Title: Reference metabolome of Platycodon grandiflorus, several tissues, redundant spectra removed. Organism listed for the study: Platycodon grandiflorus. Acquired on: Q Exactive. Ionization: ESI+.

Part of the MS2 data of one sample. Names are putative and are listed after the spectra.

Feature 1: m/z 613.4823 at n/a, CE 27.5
strong (>30%): 67.0551 [C5H7+] 79.0550 [C6H7+] 81.0706 [C6H9+] 91.0548 [C7H7+] 93.0705 [C7H9+] 95.0861 [C7H11+] 105.0704 [C8H9+] 107.0860 [C8H11+] 119.0859 [C9H11+] 613.4827 [C39H65O5+ (precursor)]
Feature 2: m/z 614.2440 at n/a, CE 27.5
strong (>30%): 107.0496 [C7H7O+] 167.0704 [C9H11O3+] 181.0495 [C9H9O4+] 233.0809 [C13H13O4+] 288.0586 289.0607 417.1541 [C22H25O8+ (C6H15NO6 lost)]
medium (5-30%): 235.0966 [C13H15O4+] 287.0551 [C15H11O6+] 290.0631 [C11H14O9+•]
Feature 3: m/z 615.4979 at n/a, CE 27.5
strong (>30%): 67.0551 [C5H7+] 79.0549 [C6H7+] 81.0706 [C6H9+] 93.0704 [C7H9+] 95.0861 [C7H11+] 615.4978 [C39H67O5+ (precursor)]
medium (5-30%): 69.0707 [C5H9+] 91.0548 [C7H7+] 105.0703 [C8H9+] 107.0859 [C8H11+]
Feature 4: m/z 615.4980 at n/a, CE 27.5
strong (>30%): 67.0551 [C5H7+] 79.0549 [C6H7+] 81.0706 [C6H9+] 93.0704 [C7H9+] 95.0861 [C7H11+] 615.4982 [C39H67O5+ (precursor)]
medium (5-30%): 69.0707 [C5H9+] 91.0548 [C7H7+] 105.0703 [C8H9+] 107.0860 [C8H11+]
Feature 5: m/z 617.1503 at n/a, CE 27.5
strong (>30%): 170.0575 [C8H10O4+•] 286.0472 [C15H10O6+•] 287.0549 [C15H11O6+] 455.0974 [C23H19O10+ (C6H10O5 lost)]
medium (5-30%): 139.0391 [C7H7O3+] 153.0184 [C7H5O4+] 155.0339 [C7H7O4+] 257.0446 [C14H9O5+] 258.0522 [C14H10O5+•] 456.1007
Feature 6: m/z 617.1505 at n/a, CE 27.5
strong (>30%): 287.0549 [C15H11O6+]
medium (5-30%): 153.0183 [C7H5O4+] 155.0340 [C7H7O4+] 170.0575 [C8H10O4+•] 257.0447 [C14H9O5+] 258.0523 286.0471 [C15H10O6+•] 437.0869 [C23H17O9+ (C6H12O6 lost)] 455.0975 [C23H19O10+ (C6H10O5 lost)] 617.1495 [C29H29O15+ (precursor)]
Feature 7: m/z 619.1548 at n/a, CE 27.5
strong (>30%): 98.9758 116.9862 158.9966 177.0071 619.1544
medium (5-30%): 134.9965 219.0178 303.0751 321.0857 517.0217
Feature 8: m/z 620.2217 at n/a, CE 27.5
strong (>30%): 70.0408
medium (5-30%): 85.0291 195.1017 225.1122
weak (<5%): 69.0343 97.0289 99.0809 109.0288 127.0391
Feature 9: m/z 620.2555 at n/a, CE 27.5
strong (>30%): 95.0496 [C6H7O+] 123.0443 [C7H7O2+] 155.0703 [C8H11O3+] 167.0704 [C9H11O3+] 183.0653 [C9H11O4+] 225.0758 [C11H13O5+]
medium (5-30%): 131.0492 [C9H7O+] 140.0470 [C7H8O3+•] 163.0754 [C10H11O2+] 195.0652 [C10H11O4+]
Feature 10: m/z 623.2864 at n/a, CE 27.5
strong (>30%): 623.2870 [C34H41F2N4O3S+ (precursor)]
medium (5-30%): 433.2042 458.2141 [C29H29FNO3+ (C5H12FN3S lost)] 459.2170 518.2279 533.2551 605.2761 [C34H39F2N4O2S+ (H2O lost)]
weak (<5%): 446.2115 [C31H28NO2+ (C3H13F2N3OS lost)] 447.2226 460.2280
Feature 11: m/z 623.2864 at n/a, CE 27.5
strong (>30%): 623.2864 [C36H39N4O6+ (precursor)]
medium (5-30%): 445.2019 [C28H29O5+ (C8H10N4O lost)] 446.2109 447.2204 476.2209 477.2289 533.2552 [C33H33N4O3+ (C3H6O3 lost)] 563.2665 [C34H35N4O4+ (C2H4O2 lost)]
weak (<5%): 419.2257 [C30H29NO+•] 443.1853
Feature 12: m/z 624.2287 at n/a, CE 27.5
strong (>30%): 137.0598 [C8H9O2+] 311.1278 [C19H19O4+]
medium (5-30%): 85.0291 [C4H5O2+] 127.0392 [C6H7O3+] 161.0598 [C10H9O2+] 175.0755 [C11H11O2+] 219.0807 [C16H11O+] 251.1070 [C17H15O2+] 279.1017 [C18H15O3+] 323.1278 [C20H19O4+]

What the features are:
1 (613.4823): C39H65O5+; most likely C39H64O5 as [M+H]+. No structure assigned.
2 (614.2440): C28H40NO14+; most likely C28H36O14 as [M+NH4]+. No structure assigned.
Ranked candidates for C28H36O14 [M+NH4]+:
- COc1cc(C2OCC3(OC4OC(CO)C(O)C(O)C4O)C(c4cc(OC)c(O)c(OC)c4)OCC23)cc(OC)c1O: 0.19
- COc1cc(C2OC(C(=O)c3cc(OC)c(OC4OC(CO)C(O)C(O)C4O)c(OC)c3)CC2CO)cc(OC)c1O: 0.06
- COc1cc(C2(O)OCC3C(c4cc(OC)c(OC5OC(CO)C(O)C(O)C5O)c(OC)c4)OCC32)cc(OC)c1O: 0.05
- something else: 0.70
3 (615.4979): C39H67O5+; most likely C39H66O5 as [M+H]+. No structure assigned. Likely class: Glycerolipids.
4 (615.4980): C39H67O5+; most likely C39H66O5 as [M+H]+. No structure assigned.
5 (617.1503): C29H29O15+; most likely C29H28O15 as [M+H]+. No structure assigned.
6 (617.1505): C29H29O15+; most likely C29H28O15 as [M+H]+. No structure assigned.
7 (619.1548): No annotation.
8 (620.2217): Unknown.
9 (620.2555): C27H42NO15+; most likely C27H38O15 as [M+NH4]+. No structure assigned.
Ranked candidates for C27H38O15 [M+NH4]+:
- COc1cc(C(O)C(CO)Oc2c(OC)cc(C(O)C(O)CO)cc2OC)ccc1OC1OC(CO)C(O)C(O)C1O (in silico): 0.09
- COc1cc(C(OC2OC(CO)C(O)C(O)C2O)C(CO)Oc2c(OC)cc(C(O)C(O)CO)cc2OC)ccc1O (in silico): 0.05
- something else: 0.86
10 (623.2864): Level 4: C34H40F2N4O3S | [M+H]+.
11 (623.2864): C36H39N4O6+; most likely C36H38N4O6 as [M+H]+. No structure assigned.
12 (624.2287): C29H38NO14+; most likely C29H34O14 as [M+NH4]+. No structure assigned.
